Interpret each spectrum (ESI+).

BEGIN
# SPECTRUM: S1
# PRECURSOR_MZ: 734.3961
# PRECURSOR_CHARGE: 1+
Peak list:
mz=85.029, rel=350, assignment=C4H5O2+
mz=97.029, rel=138, assignment=C5H5O2+
mz=105.019, rel=999, assignment=C3H5O4+
mz=109.029, rel=224, assignment=C6H5O2+
mz=109.101, rel=82, assignment=C8H13+
mz=127.039, rel=728
mz=145.049, rel=504, assignment=C6H9O4+
mz=161.132, rel=84, assignment=C12H17+
mz=163.148, rel=109, assignment=C12H19+
mz=175.148, rel=84, assignment=C13H19+
mz=189.164, rel=89, assignment=C14H21+
mz=201.165, rel=91, assignment=C15H21+
mz=213.039, rel=139, assignment=C9H9O6+
mz=231.050, rel=745, assignment=C9H11O7+
mz=249.060, rel=294, assignment=C9H13O8+
mz=271.242, rel=326, assignment=C20H31+
mz=289.252, rel=237, assignment=C20H33O+
mz=393.103, rel=133, assignment=C15H21O12+
END
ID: C35H60NO15+; most likely C35H56O15 as [M+NH4]+. No structure assigned. Observed at 374 s.

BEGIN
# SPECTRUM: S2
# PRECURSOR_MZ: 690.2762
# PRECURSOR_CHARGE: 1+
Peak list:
mz=69.034, rel=49, assignment=C4H5O+
mz=85.029, rel=31
mz=109.029, rel=48, assignment=C6H5O2+
mz=111.044, rel=37
mz=127.039, rel=73
mz=129.055, rel=72, assignment=C6H9O3+
mz=161.060, rel=610, assignment=C10H9O2+
mz=187.060, rel=102, assignment=C8H11O5+
mz=189.075, rel=34
mz=298.143, rel=999, assignment=C18H20NO3+
mz=340.154, rel=38
mz=486.212, rel=255, assignment=C26H32NO8+
END
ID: C34H44NO14+; most likely C34H43NO14 as [M+H]+. No structure assigned. Class: Organooxygen compounds. Observed at 376 s.

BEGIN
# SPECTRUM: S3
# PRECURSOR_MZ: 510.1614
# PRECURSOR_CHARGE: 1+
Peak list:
mz=55.019, rel=34
mz=69.034, rel=68, assignment=C4H5O+
mz=73.029, rel=40
mz=81.034, rel=55, assignment=C5H5O+
mz=85.029, rel=536, assignment=C4H5O2+
mz=87.008, rel=59, assignment=C3H3O3+
mz=91.055, rel=999, assignment=C7H7+
mz=97.029, rel=350, assignment=C5H5O2+
mz=99.044, rel=130, assignment=C5H7O2+
mz=105.018, rel=241, assignment=C3H5O4+
mz=107.049, rel=30
mz=109.029, rel=168, assignment=C6H5O2+
mz=127.039, rel=775
mz=145.049, rel=546, assignment=C6H9O4+
mz=147.029, rel=42, assignment=C5H7O5+
mz=159.029, rel=277, assignment=C6H7O5+
mz=231.050, rel=116, assignment=C9H11O7+
mz=245.081, rel=61, assignment=C14H13O4+
END
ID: C23H28NO12+; most likely C23H24O12 as [M+NH4]+. No structure assigned. Observed at 376 s.

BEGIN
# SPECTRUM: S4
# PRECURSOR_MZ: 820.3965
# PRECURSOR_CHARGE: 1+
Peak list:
mz=85.029, rel=315, assignment=C4H5O2+
mz=105.019, rel=371, assignment=C3H5O4+
mz=109.029, rel=374, assignment=C6H5O2+
mz=127.039, rel=871
mz=145.050, rel=326, assignment=C6H9O4+
mz=147.118, rel=213, assignment=C11H15+
mz=161.132, rel=148, assignment=C12H17+
mz=163.148, rel=136, assignment=C12H19+
mz=175.148, rel=151, assignment=C13H19+
mz=189.039, rel=206, assignment=C7H9O6+
mz=189.164, rel=242, assignment=C14H21+
mz=213.039, rel=276, assignment=C9H9O6+
mz=215.179, rel=266, assignment=C16H23+
mz=231.050, rel=428, assignment=C9H11O7+
mz=271.242, rel=554, assignment=C20H31+
mz=273.060, rel=999, assignment=C11H13O8+
mz=339.072, rel=136, assignment=C15H15O9+
mz=461.093, rel=172, assignment=C18H21O14+
END
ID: C38H62NO18+; most likely C38H58O18 as [M+NH4]+. No structure assigned. Observed at 376 s.

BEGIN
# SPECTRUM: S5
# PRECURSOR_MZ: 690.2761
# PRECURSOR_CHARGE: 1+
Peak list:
mz=69.034, rel=39
mz=85.029, rel=41, assignment=C4H5O2+
mz=109.029, rel=70, assignment=C6H5O2+
mz=127.039, rel=93
mz=129.055, rel=70, assignment=C6H9O3+
mz=161.060, rel=572, assignment=C10H9O2+
mz=187.060, rel=106, assignment=C8H11O5+
mz=205.071, rel=40
mz=298.143, rel=999, assignment=C18H20NO3+
mz=340.154, rel=33
mz=486.212, rel=261, assignment=C26H32NO8+
END
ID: C34H44NO14+; most likely C34H43NO14 as [M+H]+. No structure assigned. Observed at 377 s.

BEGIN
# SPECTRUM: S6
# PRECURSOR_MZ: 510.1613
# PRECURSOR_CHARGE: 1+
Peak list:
mz=69.034, rel=56, assignment=C4H5O+
mz=81.034, rel=61, assignment=C5H5O+
mz=85.029, rel=567, assignment=C4H5O2+
mz=91.055, rel=999, assignment=C7H7+
mz=97.029, rel=390, assignment=C5H5O2+
mz=99.045, rel=119, assignment=C5H7O2+
mz=105.018, rel=266, assignment=C3H5O4+
mz=107.049, rel=970, assignment=C7H7O+
mz=109.028, rel=190, assignment=C6H5O2+
mz=127.039, rel=794
mz=145.050, rel=456, assignment=C6H9O4+
mz=159.029, rel=185, assignment=C6H7O5+
mz=215.070, rel=88, assignment=C13H11O3+
mz=231.050, rel=101, assignment=C9H11O7+
mz=237.141, rel=52
mz=245.080, rel=63
mz=304.848, rel=51
mz=339.059, rel=48
END
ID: C23H28NO12+; most likely C23H24O12 as [M+NH4]+. No structure assigned. Observed at 377 s.
Chance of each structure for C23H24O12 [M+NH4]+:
- O=C(O)CC(=O)OCC1OC(Oc2ccccc2COC(=O)c2ccccc2O)C(O)C(O)C1O (in silico), p=0.11
- none of these, p=0.89

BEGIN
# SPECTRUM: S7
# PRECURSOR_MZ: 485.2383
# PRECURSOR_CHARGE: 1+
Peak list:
mz=69.071, rel=238, assignment=C5H9+
mz=81.070, rel=92, assignment=C6H9+
mz=85.029, rel=91, assignment=C4H5O2+
mz=93.070, rel=299, assignment=C7H9+
mz=95.086, rel=133, assignment=C7H11+
mz=107.086, rel=84, assignment=C8H11+
mz=109.101, rel=153, assignment=C8H13+
mz=113.096, rel=318, assignment=C7H13O+
mz=121.101, rel=144, assignment=C9H13+
mz=127.039, rel=149
mz=139.112, rel=217, assignment=C9H15O+
mz=145.101, rel=134, assignment=C11H13+
mz=149.096, rel=87, assignment=C10H13O+
mz=163.112, rel=107, assignment=C11H15O+
mz=201.164, rel=157, assignment=C15H21+
mz=219.174, rel=999, assignment=C15H23O+
mz=221.190, rel=94, assignment=C15H25O+
mz=237.185, rel=163, assignment=C15H25O2+
END
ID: Ion formula C24H37O10+; adduct and structure open. Observed at 380 s.

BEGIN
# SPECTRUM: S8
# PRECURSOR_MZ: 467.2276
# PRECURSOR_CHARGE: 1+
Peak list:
mz=69.071, rel=599, assignment=C5H9+
mz=81.070, rel=187, assignment=C6H9+
mz=85.029, rel=161, assignment=C4H5O2+
mz=93.070, rel=846, assignment=C7H9+
mz=95.086, rel=220, assignment=C7H11+
mz=107.086, rel=184, assignment=C8H11+
mz=109.101, rel=335, assignment=C8H13+
mz=121.101, rel=379, assignment=C9H13+
mz=123.117, rel=132, assignment=C9H15+
mz=127.039, rel=148
mz=135.117, rel=131, assignment=C10H15+
mz=145.101, rel=240, assignment=C11H13+
mz=149.096, rel=276, assignment=C10H13O+
mz=159.117, rel=156, assignment=C12H15+
mz=163.111, rel=303, assignment=C11H15O+
mz=201.164, rel=266, assignment=C15H21+
mz=219.174, rel=999, assignment=C15H23O+
mz=467.227, rel=290, assignment=precursor
END
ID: Ion formula probably C24H35O9+. Observed at 380 s.

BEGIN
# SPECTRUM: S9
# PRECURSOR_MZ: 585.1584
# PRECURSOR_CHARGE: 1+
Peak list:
mz=161.060, rel=188, assignment=C10H9O2+
mz=184.049, rel=108, assignment=C10H9NaO2+•
mz=185.057, rel=74, assignment=C10H10NaO2+
mz=193.086, rel=160, assignment=C11H13O3+
mz=215.068, rel=999, assignment=C11H12NaO3+
mz=227.053, rel=30
mz=271.042, rel=84, assignment=C9H12NaO8+
mz=393.077, rel=31
mz=541.169, rel=42, assignment=C26H30NaO11+ (CO2 lost)
mz=585.157, rel=156, assignment=precursor
END
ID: C27H30NaO13+; most likely C27H30O13 as [M+Na]+. No structure assigned. Observed at 385 s.

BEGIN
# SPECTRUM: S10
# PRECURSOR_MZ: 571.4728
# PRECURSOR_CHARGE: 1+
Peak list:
mz=79.055, rel=43, assignment=C6H7+
mz=81.070, rel=88, assignment=C6H9+
mz=83.086, rel=123, assignment=C6H11+
mz=93.070, rel=91, assignment=C7H9+
mz=95.086, rel=75, assignment=C7H11+
mz=97.102, rel=122, assignment=C7H13+
mz=107.086, rel=49, assignment=C8H11+
mz=109.101, rel=53, assignment=C8H13+
mz=111.117, rel=54, assignment=C8H15+
mz=121.102, rel=84, assignment=C9H13+
mz=131.085, rel=26, assignment=C10H11+
mz=133.101, rel=25, assignment=C10H13+
mz=135.117, rel=69, assignment=C10H15+
mz=147.117, rel=25, assignment=C11H15+
mz=149.132, rel=35, assignment=C11H17+
mz=161.133, rel=25, assignment=C12H17+
mz=261.221, rel=28, assignment=C18H29O+
mz=571.471, rel=999, assignment=precursor
END
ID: Ion formula C37H63O4+; adduct and structure open. Class: Glycerolipids. Observed at 385 s.

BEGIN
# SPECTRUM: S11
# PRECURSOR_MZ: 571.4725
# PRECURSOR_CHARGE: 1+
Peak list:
mz=55.055, rel=140, assignment=C4H7+
mz=57.071, rel=93, assignment=C4H9+
mz=67.055, rel=133, assignment=C5H7+
mz=69.071, rel=228, assignment=C5H9+
mz=71.086, rel=87, assignment=C5H11+
mz=79.055, rel=124, assignment=C6H7+
mz=81.070, rel=183, assignment=C6H9+
mz=83.086, rel=381, assignment=C6H11+
mz=93.070, rel=159, assignment=C7H9+
mz=95.086, rel=150, assignment=C7H11+
mz=97.102, rel=315, assignment=C7H13+
mz=105.070, rel=83, assignment=C8H9+
mz=107.086, rel=163, assignment=C8H11+
mz=109.102, rel=137, assignment=C8H13+
mz=111.117, rel=140, assignment=C8H15+
mz=121.101, rel=205, assignment=C9H13+
mz=135.117, rel=122, assignment=C10H15+
mz=571.471, rel=999, assignment=precursor
END
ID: Ion formula C37H63O4+; adduct and structure open. Class: Glycerolipids. Observed at 387 s.

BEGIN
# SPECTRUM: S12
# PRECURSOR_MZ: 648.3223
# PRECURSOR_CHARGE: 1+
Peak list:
mz=81.070, rel=77, assignment=C6H9+
mz=85.029, rel=461, assignment=C4H5O2+
mz=87.008, rel=112, assignment=C3H3O3+
mz=95.086, rel=71, assignment=C7H11+
mz=97.029, rel=206, assignment=C5H5O2+
mz=105.019, rel=821, assignment=C3H5O4+
mz=109.029, rel=207, assignment=C6H5O2+
mz=119.086, rel=108, assignment=C9H11+
mz=121.101, rel=78, assignment=C9H13+
mz=123.117, rel=999, assignment=C9H15+
mz=127.039, rel=691
mz=145.049, rel=428, assignment=C6H9O4+
mz=147.117, rel=118, assignment=C11H15+
mz=159.028, rel=120, assignment=C6H7O5+
mz=203.179, rel=359, assignment=C15H23+
mz=213.040, rel=106, assignment=C9H9O6+
mz=231.050, rel=363, assignment=C9H11O7+
mz=249.060, rel=151, assignment=C9H13O8+
END
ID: C30H50NO14+; most likely C30H46O14 as [M+NH4]+. No structure assigned. Observed at 388 s.

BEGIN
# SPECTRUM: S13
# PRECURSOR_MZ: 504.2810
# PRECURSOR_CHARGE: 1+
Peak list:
mz=81.070, rel=94, assignment=C6H9+
mz=95.086, rel=199, assignment=C7H11+
mz=105.019, rel=69, assignment=C3H5O4+
mz=105.070, rel=168, assignment=C8H9+
mz=107.086, rel=78, assignment=C8H11+
mz=109.101, rel=184, assignment=C8H13+
mz=113.096, rel=67, assignment=C7H13O+
mz=119.086, rel=130, assignment=C9H11+
mz=121.101, rel=68, assignment=C9H13+
mz=123.117, rel=105, assignment=C9H15+
mz=127.039, rel=66
mz=133.101, rel=119, assignment=C10H13+
mz=147.117, rel=400, assignment=C11H15+
mz=161.133, rel=158, assignment=C12H17+
mz=163.148, rel=95, assignment=C12H19+
mz=175.148, rel=66, assignment=C13H19+
mz=203.179, rel=999, assignment=C15H23+
mz=221.190, rel=279, assignment=C15H25O+
END
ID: C24H42NO10+; most likely C24H38O10 as [M+NH4]+. No structure assigned. Class: Prenol lipids. Observed at 388 s.

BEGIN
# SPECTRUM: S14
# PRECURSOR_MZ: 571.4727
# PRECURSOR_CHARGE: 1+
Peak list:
mz=55.055, rel=121, assignment=C4H7+
mz=57.071, rel=139, assignment=C4H9+
mz=67.055, rel=180, assignment=C5H7+
mz=69.071, rel=300, assignment=C5H9+
mz=71.086, rel=105, assignment=C5H11+
mz=79.055, rel=118, assignment=C6H7+
mz=81.070, rel=270, assignment=C6H9+
mz=83.086, rel=336, assignment=C6H11+
mz=93.070, rel=216, assignment=C7H9+
mz=95.086, rel=212, assignment=C7H11+
mz=97.101, rel=298, assignment=C7H13+
mz=105.070, rel=75, assignment=C8H9+
mz=107.086, rel=132, assignment=C8H11+
mz=109.102, rel=133, assignment=C8H13+
mz=111.117, rel=138, assignment=C8H15+
mz=121.101, rel=237, assignment=C9H13+
mz=135.117, rel=104, assignment=C10H15+
mz=571.472, rel=999, assignment=precursor
END
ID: Ion formula C37H63O4+; adduct and structure open. Class: Glycerolipids. Observed at 390 s.

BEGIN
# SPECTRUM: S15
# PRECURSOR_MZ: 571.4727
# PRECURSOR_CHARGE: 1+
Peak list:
mz=55.055, rel=119, assignment=C4H7+
mz=57.071, rel=137, assignment=C4H9+
mz=67.055, rel=157, assignment=C5H7+
mz=69.071, rel=295, assignment=C5H9+
mz=71.086, rel=109, assignment=C5H11+
mz=79.055, rel=122, assignment=C6H7+
mz=81.070, rel=173, assignment=C6H9+
mz=83.086, rel=360, assignment=C6H11+
mz=93.070, rel=210, assignment=C7H9+
mz=95.086, rel=248, assignment=C7H11+
mz=97.102, rel=358, assignment=C7H13+
mz=107.086, rel=166, assignment=C8H11+
mz=109.101, rel=139, assignment=C8H13+
mz=111.117, rel=118, assignment=C8H15+
mz=119.086, rel=97, assignment=C9H11+
mz=121.101, rel=239, assignment=C9H13+
mz=135.117, rel=158, assignment=C10H15+
mz=571.471, rel=999, assignment=precursor
END
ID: Ion formula C37H63O4+; adduct and structure open. Class: Glycerolipids. Observed at 391 s.

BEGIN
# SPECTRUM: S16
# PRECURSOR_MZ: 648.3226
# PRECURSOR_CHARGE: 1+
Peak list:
mz=79.055, rel=104, assignment=C6H7+
mz=81.070, rel=64, assignment=C6H9+
mz=85.029, rel=335, assignment=C4H5O2+
mz=87.008, rel=76, assignment=C3H3O3+
mz=95.086, rel=85, assignment=C7H11+
mz=97.029, rel=116, assignment=C5H5O2+
mz=105.019, rel=441, assignment=C3H5O4+
mz=109.029, rel=116, assignment=C6H5O2+
mz=119.086, rel=69, assignment=C9H11+
mz=123.117, rel=999, assignment=C9H15+
mz=127.039, rel=417
mz=133.101, rel=69, assignment=C10H13+
mz=145.049, rel=250, assignment=C6H9O4+
mz=159.028, rel=71, assignment=C6H7O5+
mz=203.179, rel=276, assignment=C15H23+
mz=213.040, rel=67, assignment=C9H9O6+
mz=231.050, rel=255, assignment=C9H11O7+
mz=249.061, rel=135, assignment=C9H13O8+
END
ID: C30H50NO14+; most likely C30H46O14 as [M+NH4]+. No structure assigned. Observed at 391 s.

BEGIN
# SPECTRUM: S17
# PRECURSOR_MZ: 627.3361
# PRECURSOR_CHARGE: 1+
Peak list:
mz=82.912, rel=53
mz=141.987, rel=46
mz=196.029, rel=37
mz=218.758, rel=47
mz=289.051, rel=223
mz=297.076, rel=43, assignment=C17H13O5+
mz=361.272, rel=380, assignment=C21H38NaO3+
mz=379.281, rel=219, assignment=C21H40NaO4+
mz=541.334, rel=88, assignment=C27H50NaO9+ (C3H2O3 lost)
mz=554.529, rel=45
mz=583.344, rel=374, assignment=C29H52NaO10+ (CO2 lost)
mz=603.878, rel=49
mz=627.335, rel=999, assignment=precursor
END
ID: C30H52NaO12+; most likely C30H52O12 as [M+Na]+. No structure assigned. Observed at 391 s.

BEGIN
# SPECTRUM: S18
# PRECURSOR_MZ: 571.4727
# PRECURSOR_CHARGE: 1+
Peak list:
mz=55.055, rel=144, assignment=C4H7+
mz=57.071, rel=121, assignment=C4H9+
mz=67.055, rel=167, assignment=C5H7+
mz=69.070, rel=284, assignment=C5H9+
mz=71.086, rel=130, assignment=C5H11+
mz=79.055, rel=135, assignment=C6H7+
mz=81.070, rel=200, assignment=C6H9+
mz=83.086, rel=361, assignment=C6H11+
mz=93.070, rel=240, assignment=C7H9+
mz=95.086, rel=229, assignment=C7H11+
mz=97.102, rel=366, assignment=C7H13+
mz=107.086, rel=177, assignment=C8H11+
mz=111.117, rel=130, assignment=C8H15+
mz=119.085, rel=92, assignment=C9H11+
mz=121.101, rel=197, assignment=C9H13+
mz=135.117, rel=115, assignment=C10H15+
mz=147.117, rel=88, assignment=C11H15+
mz=571.472, rel=999, assignment=precursor
END
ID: Ion formula C37H63O4+; adduct and structure open. Class: Glycerolipids. Observed at 392 s.

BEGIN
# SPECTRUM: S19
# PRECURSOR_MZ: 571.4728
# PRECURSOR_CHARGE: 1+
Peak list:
mz=55.055, rel=99, assignment=C4H7+
mz=57.071, rel=148, assignment=C4H9+
mz=67.055, rel=151, assignment=C5H7+
mz=69.070, rel=311, assignment=C5H9+
mz=71.086, rel=108, assignment=C5H11+
mz=79.055, rel=108, assignment=C6H7+
mz=81.070, rel=274, assignment=C6H9+
mz=83.086, rel=384, assignment=C6H11+
mz=93.070, rel=225, assignment=C7H9+
mz=95.086, rel=218, assignment=C7H11+
mz=97.102, rel=391, assignment=C7H13+
mz=107.086, rel=135, assignment=C8H11+
mz=109.101, rel=99, assignment=C8H13+
mz=111.117, rel=101, assignment=C8H15+
mz=121.101, rel=166, assignment=C9H13+
mz=133.101, rel=80, assignment=C10H13+
mz=135.117, rel=145, assignment=C10H15+
mz=571.471, rel=999, assignment=precursor
END
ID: Ion formula C37H63O4+; adduct and structure open. Class: Glycerolipids. Observed at 393 s.

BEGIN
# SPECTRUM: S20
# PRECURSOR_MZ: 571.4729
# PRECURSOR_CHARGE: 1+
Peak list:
mz=55.055, rel=162, assignment=C4H7+
mz=57.071, rel=104, assignment=C4H9+
mz=67.055, rel=162, assignment=C5H7+
mz=69.071, rel=278, assignment=C5H9+
mz=71.086, rel=108, assignment=C5H11+
mz=79.055, rel=104, assignment=C6H7+
mz=81.070, rel=234, assignment=C6H9+
mz=83.086, rel=380, assignment=C6H11+
mz=93.070, rel=263, assignment=C7H9+
mz=95.086, rel=215, assignment=C7H11+
mz=97.102, rel=329, assignment=C7H13+
mz=107.086, rel=150, assignment=C8H11+
mz=109.102, rel=116, assignment=C8H13+
mz=111.117, rel=136, assignment=C8H15+
mz=121.101, rel=205, assignment=C9H13+
mz=135.117, rel=167, assignment=C10H15+
mz=261.221, rel=82, assignment=C18H29O+
mz=571.472, rel=999, assignment=precursor
END
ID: Ion formula C37H63O4+; adduct and structure open. Class: Glycerolipids. Observed at 395 s.

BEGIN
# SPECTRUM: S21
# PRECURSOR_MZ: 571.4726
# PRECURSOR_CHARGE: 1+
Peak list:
mz=55.055, rel=138, assignment=C4H7+
mz=57.071, rel=136, assignment=C4H9+
mz=67.055, rel=159, assignment=C5H7+
mz=69.071, rel=249, assignment=C5H9+
mz=71.086, rel=86, assignment=C5H11+
mz=79.055, rel=143, assignment=C6H7+
mz=81.070, rel=210, assignment=C6H9+
mz=83.086, rel=330, assignment=C6H11+
mz=93.070, rel=229, assignment=C7H9+
mz=95.086, rel=214, assignment=C7H11+
mz=97.102, rel=353, assignment=C7H13+
mz=107.086, rel=149, assignment=C8H11+
mz=109.101, rel=89, assignment=C8H13+
mz=111.117, rel=140, assignment=C8H15+
mz=119.086, rel=87, assignment=C9H11+
mz=121.101, rel=247, assignment=C9H13+
mz=135.117, rel=100, assignment=C10H15+
mz=571.472, rel=999, assignment=precursor
END
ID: Ion formula C37H63O4+; adduct and structure open. Class: Glycerolipids. Observed at 396 s.

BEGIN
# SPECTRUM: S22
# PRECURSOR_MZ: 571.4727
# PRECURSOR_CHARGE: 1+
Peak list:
mz=55.055, rel=143, assignment=C4H7+
mz=57.071, rel=115, assignment=C4H9+
mz=67.055, rel=133, assignment=C5H7+
mz=69.071, rel=285, assignment=C5H9+
mz=71.086, rel=100, assignment=C5H11+
mz=79.055, rel=152, assignment=C6H7+
mz=81.070, rel=184, assignment=C6H9+
mz=83.086, rel=428, assignment=C6H11+
mz=93.070, rel=210, assignment=C7H9+
mz=95.086, rel=197, assignment=C7H11+
mz=97.101, rel=286, assignment=C7H13+
mz=107.086, rel=149, assignment=C8H11+
mz=109.101, rel=92, assignment=C8H13+
mz=111.117, rel=134, assignment=C8H15+
mz=119.086, rel=89, assignment=C9H11+
mz=121.101, rel=237, assignment=C9H13+
mz=135.117, rel=167, assignment=C10H15+
mz=571.472, rel=999, assignment=precursor
END
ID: Ion formula C37H63O4+; adduct and structure open. Class: Glycerolipids. Observed at 397 s.

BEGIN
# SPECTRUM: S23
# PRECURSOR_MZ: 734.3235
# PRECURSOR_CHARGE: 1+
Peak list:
mz=79.055, rel=89, assignment=C6H7+
mz=81.070, rel=99, assignment=C6H9+
mz=85.029, rel=273, assignment=C4H5O2+
mz=95.086, rel=106, assignment=C7H11+
mz=105.018, rel=245, assignment=C3H5O4+
mz=109.029, rel=215, assignment=C6H5O2+
mz=123.117, rel=999, assignment=C9H15+
mz=127.039, rel=630
mz=145.050, rel=160, assignment=C6H9O4+
mz=169.049, rel=100, assignment=C8H9O4+
mz=189.040, rel=197, assignment=C7H9O6+
mz=203.180, rel=227, assignment=C15H23+
mz=213.039, rel=205, assignment=C9H9O6+
mz=231.050, rel=230, assignment=C9H11O7+
mz=273.060, rel=564, assignment=C11H13O8+
mz=339.070, rel=89
mz=443.081, rel=98, assignment=C18H19O13+
mz=461.092, rel=121, assignment=C18H21O14+
END
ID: C33H52NO17+; most likely C33H48O17 as [M+NH4]+. No structure assigned. Class: Prenol lipids. Observed at 397 s.

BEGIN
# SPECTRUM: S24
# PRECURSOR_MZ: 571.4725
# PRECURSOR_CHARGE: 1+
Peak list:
mz=55.055, rel=130, assignment=C4H7+
mz=57.071, rel=156, assignment=C4H9+
mz=67.055, rel=171, assignment=C5H7+
mz=69.071, rel=259, assignment=C5H9+
mz=71.086, rel=168, assignment=C5H11+
mz=79.055, rel=163, assignment=C6H7+
mz=81.070, rel=228, assignment=C6H9+
mz=83.086, rel=373, assignment=C6H11+
mz=93.070, rel=212, assignment=C7H9+
mz=95.086, rel=245, assignment=C7H11+
mz=97.102, rel=385, assignment=C7H13+
mz=105.070, rel=83, assignment=C8H9+
mz=107.086, rel=147, assignment=C8H11+
mz=109.101, rel=156, assignment=C8H13+
mz=111.117, rel=158, assignment=C8H15+
mz=121.101, rel=236, assignment=C9H13+
mz=135.116, rel=128, assignment=C10H15+
mz=571.472, rel=999, assignment=precursor
END
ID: Ion formula C37H63O4+; adduct and structure open. Observed at 398 s.

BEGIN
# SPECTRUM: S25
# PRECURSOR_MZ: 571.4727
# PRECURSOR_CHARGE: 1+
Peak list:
mz=55.055, rel=123, assignment=C4H7+
mz=57.071, rel=153, assignment=C4H9+
mz=67.055, rel=167, assignment=C5H7+
mz=69.071, rel=299, assignment=C5H9+
mz=71.086, rel=110, assignment=C5H11+
mz=79.055, rel=124, assignment=C6H7+
mz=81.070, rel=215, assignment=C6H9+
mz=83.086, rel=346, assignment=C6H11+
mz=93.070, rel=188, assignment=C7H9+
mz=95.086, rel=190, assignment=C7H11+
mz=97.102, rel=342, assignment=C7H13+
mz=107.086, rel=123, assignment=C8H11+
mz=109.102, rel=122, assignment=C8H13+
mz=111.117, rel=160, assignment=C8H15+
mz=121.101, rel=201, assignment=C9H13+
mz=133.101, rel=87, assignment=C10H13+
mz=135.117, rel=127, assignment=C10H15+
mz=571.472, rel=999, assignment=precursor
END
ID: Ion formula C37H63O4+; adduct and structure open. Class: Glycerolipids. Observed at 399 s.

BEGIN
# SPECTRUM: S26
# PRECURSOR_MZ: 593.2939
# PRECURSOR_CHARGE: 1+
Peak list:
mz=184.882, rel=40
mz=207.100, rel=52, assignment=C10H16NaO3+
mz=285.076, rel=193, assignment=C16H13O5+
mz=287.038, rel=136, assignment=C9H12NaO9+
mz=289.053, rel=344, assignment=C9H14NaO9+
mz=327.229, rel=324, assignment=C20H32NaO2+
mz=329.246, rel=317, assignment=C20H34NaO2+
mz=345.240, rel=204, assignment=C20H34NaO3+
mz=405.344, rel=45
mz=549.301, rel=246
mz=575.280, rel=69
mz=593.292, rel=999, assignment=precursor
END
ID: C29H46NaO11+; most likely C29H46O11 as [M+Na]+. No structure assigned. Class: Prenol lipids. Observed at 400 s.
Chance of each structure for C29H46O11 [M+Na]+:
- C=C1C(OC2OC(COC(=O)CC(=O)O)C(O)C(O)C2O)CC2C(C)(C)C(O)CCC2(C)C1CCC(C)=CCO, p=0.48
- none of these, p=0.52

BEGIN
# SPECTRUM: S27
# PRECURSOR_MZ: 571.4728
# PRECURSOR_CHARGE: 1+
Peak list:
mz=55.055, rel=165, assignment=C4H7+
mz=57.071, rel=200, assignment=C4H9+
mz=67.055, rel=192, assignment=C5H7+
mz=69.071, rel=386, assignment=C5H9+
mz=71.086, rel=141, assignment=C5H11+
mz=79.055, rel=167, assignment=C6H7+
mz=81.070, rel=219, assignment=C6H9+
mz=83.086, rel=467, assignment=C6H11+
mz=93.070, rel=230, assignment=C7H9+
mz=95.086, rel=219, assignment=C7H11+
mz=97.102, rel=426, assignment=C7H13+
mz=105.070, rel=108, assignment=C8H9+
mz=107.086, rel=147, assignment=C8H11+
mz=109.102, rel=145, assignment=C8H13+
mz=111.117, rel=148, assignment=C8H15+
mz=121.101, rel=275, assignment=C9H13+
mz=135.117, rel=146, assignment=C10H15+
mz=571.471, rel=999, assignment=precursor
END
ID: Ion formula C37H63O4+; adduct and structure open. Observed at 401 s.

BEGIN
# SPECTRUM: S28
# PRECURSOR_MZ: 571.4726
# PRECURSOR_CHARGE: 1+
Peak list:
mz=55.055, rel=128, assignment=C4H7+
mz=57.071, rel=148, assignment=C4H9+
mz=67.055, rel=144, assignment=C5H7+
mz=69.071, rel=307, assignment=C5H9+
mz=71.086, rel=125, assignment=C5H11+
mz=79.055, rel=119, assignment=C6H7+
mz=81.070, rel=229, assignment=C6H9+
mz=83.086, rel=336, assignment=C6H11+
mz=93.070, rel=173, assignment=C7H9+
mz=95.086, rel=209, assignment=C7H11+
mz=97.102, rel=345, assignment=C7H13+
mz=107.086, rel=160, assignment=C8H11+
mz=109.101, rel=129, assignment=C8H13+
mz=111.117, rel=155, assignment=C8H15+
mz=119.086, rel=97, assignment=C9H11+
mz=121.101, rel=203, assignment=C9H13+
mz=135.117, rel=130, assignment=C10H15+
mz=571.472, rel=999, assignment=precursor
END
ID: Ion formula C37H63O4+; adduct and structure open. Class: Glycerolipids. Observed at 402 s.

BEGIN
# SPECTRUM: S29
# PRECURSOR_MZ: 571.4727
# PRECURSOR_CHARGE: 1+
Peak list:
mz=55.055, rel=142, assignment=C4H7+
mz=57.071, rel=133, assignment=C4H9+
mz=67.055, rel=143, assignment=C5H7+
mz=69.071, rel=231, assignment=C5H9+
mz=71.086, rel=103, assignment=C5H11+
mz=79.055, rel=140, assignment=C6H7+
mz=81.070, rel=215, assignment=C6H9+
mz=83.086, rel=353, assignment=C6H11+
mz=93.070, rel=188, assignment=C7H9+
mz=95.086, rel=202, assignment=C7H11+
mz=97.101, rel=360, assignment=C7H13+
mz=107.086, rel=155, assignment=C8H11+
mz=109.101, rel=97, assignment=C8H13+
mz=111.117, rel=136, assignment=C8H15+
mz=121.101, rel=207, assignment=C9H13+
mz=135.117, rel=129, assignment=C10H15+
mz=149.133, rel=89, assignment=C11H17+
mz=571.472, rel=999, assignment=precursor
END
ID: Ion formula C37H63O4+; adduct and structure open. Class: Glycerolipids. Observed at 402 s.

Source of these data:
Organism: Teucrium scorodonia
Acquired on: Orbitrap Fusion
Material: leaf
Setting: botanical garden, adult live plants
Project: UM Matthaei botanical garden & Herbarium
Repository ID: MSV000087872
